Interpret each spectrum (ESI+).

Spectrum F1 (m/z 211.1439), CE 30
211.1440:100[C11H19N2O2+ precursor] 193.1701:5 193.1335:39[C11H17N2O+ loss of H2O] 193.0973:4 165.1386:9[C10H17N2+ loss of CH2O2] 98.9842:4 97.0759:15[C5H9N2+] 95.0854:4[C7H11+] 95.0604:3[C5H7N2+] 81.0699:3[C6H9+]
Annotation: Likely formula C11H18N2O2 ([M+H]+, ion C11H19N2O2+).
Structure candidates, most likely first: 8-imidazol-1-yloctanoic acid, O=C(O)CCCCCCCn1ccnc1 as [M+H]+: 0.16; 8-(1H-imidazol-5-yl)octanoic acid, O=C(O)CCCCCCCc1cnc[nH]1 as [M+H]+: 0.05; 6-(2,3-dimethyl-1H-imidazol-3-ium-4-yl)hexanoic acid, Cc1[nH]cc(CCCCCC(=O)O)[n+]1C as [M]+: 0.03; none of these: 0.76

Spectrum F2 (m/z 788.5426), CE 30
788.5417:19[C42H79NO10P+ precursor] 788.5333:4 603.5341:100[C39H71O4+] 352.2848:2 339.2891:3 265.2526:4[C18H33O+] 229.1391:5 229.1359:8 229.1299:11 229.1264:10 229.1225:7 229.1197:2 184.0734:5 135.1169:4 123.1169:2 121.1012:4[C9H13+] 109.1011:4[C8H13+] 97.1011:4 95.0854:8[C7H11+] 93.0698:3 83.0854:5[C6H11+]
Annotation: phosphatidylserine; PS 36:2; C42H78NO10P; [M+H]+. Only the total of carbons and double bonds is known.

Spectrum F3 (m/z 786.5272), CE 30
786.5225:21[C42H77NO10P+ precursor] 601.5185:100[C39H69O4+] 229.1322:46 229.1043:16 184.0733:72 86.0964:14
Annotation: [M+H]+ of PS 36:3, C42H76NO10P (rule-based lipid annotation).

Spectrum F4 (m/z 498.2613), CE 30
498.2619:79[C25H41NO7P+ precursor] 357.2423:33[C23H33O3+] 344.2585:13[C22H34NO2+] 326.2478:80[C22H32NO+] 283.2055:71[C20H27O+] 241.1951:41[C18H25+] 229.1392:47 229.1365:71 229.1336:94 229.1299:100 229.1246:69 229.1209:46 229.1183:17 227.1433:11[C16H19O+] 185.1327:9[C14H17+] 175.1481:60[C13H19+] 171.1169:10[C13H15+] 161.0961:27[C11H13O+] 159.0804:30[C11H11O+] 147.1170:10[C11H15+] 135.0805:35[C9H11O+] 133.1012:22[C10H13+] 121.0648:15[C8H9O+] 119.0855:26[C9H11+] 107.0855:12[C8H11+] 105.0699:15[C8H9+] 95.0855:13[C7H11+] 69.0699:17[C5H9+]
Annotation: [M+H]+ of LPE 20:6, C25H40NO7P (rule-based lipid annotation).

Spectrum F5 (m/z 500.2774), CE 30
500.2748:100[C25H43NO7P+ precursor] 482.2666:21[C25H41NO6P+ loss of H2O] 359.2577:30[C23H35O3+] 328.2550:12 229.1479:12 229.1417:11 229.1260:73 229.1234:20 229.1141:18 176.1518:10 105.0698:24[C8H9+] 62.0601:13[C2H8NO+]
Annotation: Fragments are those of a lysophosphatidylethanolamine. Mass fits LPE 20:5, C25H42NO7P, as [M+H]+. Double-bond position and branching are not determined.

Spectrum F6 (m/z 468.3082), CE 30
468.3081:100[C22H47NO7P+ precursor] 451.3630:2 450.2978:6[C22H45NO6P+ loss of H2O] 285.2423:2 283.1750:2 229.1388:2 229.1356:4 229.1300:6 229.1258:5 229.1234:4 229.1205:2 184.0733:69[C5H15NO4P+] 124.9998:9[C2H6O4P+] 104.1069:56[C5H14NO+] 89.0596:2 86.0963:21[C5H12N+] 60.0807:5[C3H10N+] 57.0698:2 52.0346:5
Annotation: lysophosphatidylcholine; LPC 14:0; C22H46NO7P; [M+H]+.

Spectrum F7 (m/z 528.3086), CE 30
528.3066:100[C27H47NO7P+ precursor] 510.2961:22[C27H45NO6P+ loss of H2O] 387.2889:31[C25H39O3+] 356.2945:4[C24H38NO+] 229.1402:14 229.1371:21 229.1349:35 229.1300:39 229.1252:38 229.1231:26 229.1203:13 229.1183:7 131.0855:4[C10H11+] 105.0699:5[C8H9+] 98.9841:5[H4O4P+] 95.0853:4[C7H11+] 93.0698:6[C7H9+] 91.0541:7[C7H7+] 89.0596:5 81.0697:7[C6H9+] 79.0542:5[C6H7+] 67.0542:7[C5H7+] 62.0600:15[C2H8NO+]
Annotation: Level 3: LPE 22:5 | C27H46NO7P | [M+H]+.

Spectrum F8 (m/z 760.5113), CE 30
743.4362:10 575.5029:100[C37H67O4+] 299.0612:9 229.1385:25 229.1300:40 229.1266:18 229.1220:31 229.1133:8 184.0733:83 133.0864:8 125.0001:10 105.0698:21[C8H9+] 95.0855:9[C7H11+] 89.0597:10 86.0963:18 81.0698:7[C6H9+]
Annotation: phosphatidylserine; PS 34:2; C40H74NO10P; [M+H]+. Only the total of carbons and double bonds is known.

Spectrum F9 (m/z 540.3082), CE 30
540.3076:100[C28H47NO7P+ precursor] 523.4219:6 523.3043:4 522.2983:4[C28H45NO6P+ loss of H2O] 357.2423:5[C23H33O3+] 327.2011:13 258.1100:18[C8H21NO6P+] 229.1409:8 229.1391:16 229.1345:39 229.1301:40 229.1250:35 229.1226:23 229.1188:9 184.0733:42[C5H15NO4P+] 133.0859:9 124.9997:8[C2H6O4P+] 119.0857:3[C9H11+] 105.0698:7[C8H9+] 104.1069:58[C5H14NO+] 89.0596:19 86.0963:11[C5H12N+] 60.0807:4[C3H10N+] 60.0347:4
Annotation: [M+H]+ of LPC 20:6, C28H46NO7P (rule-based lipid annotation).

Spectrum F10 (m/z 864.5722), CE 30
864.5795:82[C48H83NO10P+ precursor] 679.5649:100 229.1301:82 207.9980:18 105.0698:16[C8H9+] 95.0856:8[C7H11+] 91.0542:9[C7H7+]
Annotation: Lipid: PS 42:6 (C48H82NO10P, [M+H]+).

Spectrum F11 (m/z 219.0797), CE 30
219.0797:100[C8H15N2O3S+ precursor] 203.1428:1 178.0532:1[C6H12NO3S+ loss of C2H3N] 138.1152:9 137.1073:3[C8H13N2+ loss of H2O3S] 123.0915:1[C7H11N2+ loss of CH4O3S] 111.0916:1[C6H11N2+] 110.0838:12 72.0808:1[C4H10N+]
Annotation: Best ion formula, uncertain: C8H15N2O3S+.

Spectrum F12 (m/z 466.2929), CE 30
466.2924:100[C22H45NO7P+ precursor] 448.2821:7[C22H43NO6P+ loss of H2O] 229.1397:12 229.1352:42 229.1298:25 229.1234:26 229.1194:12 184.0733:74[C5H15NO4P+] 124.9998:11[C2H6O4P+] 104.1069:61[C5H14NO+] 86.0963:25[C5H12N+] 60.0807:7[C3H10N+]
Annotation: Lipid: LPC 14:1 (C22H44NO7P, [M+H]+).
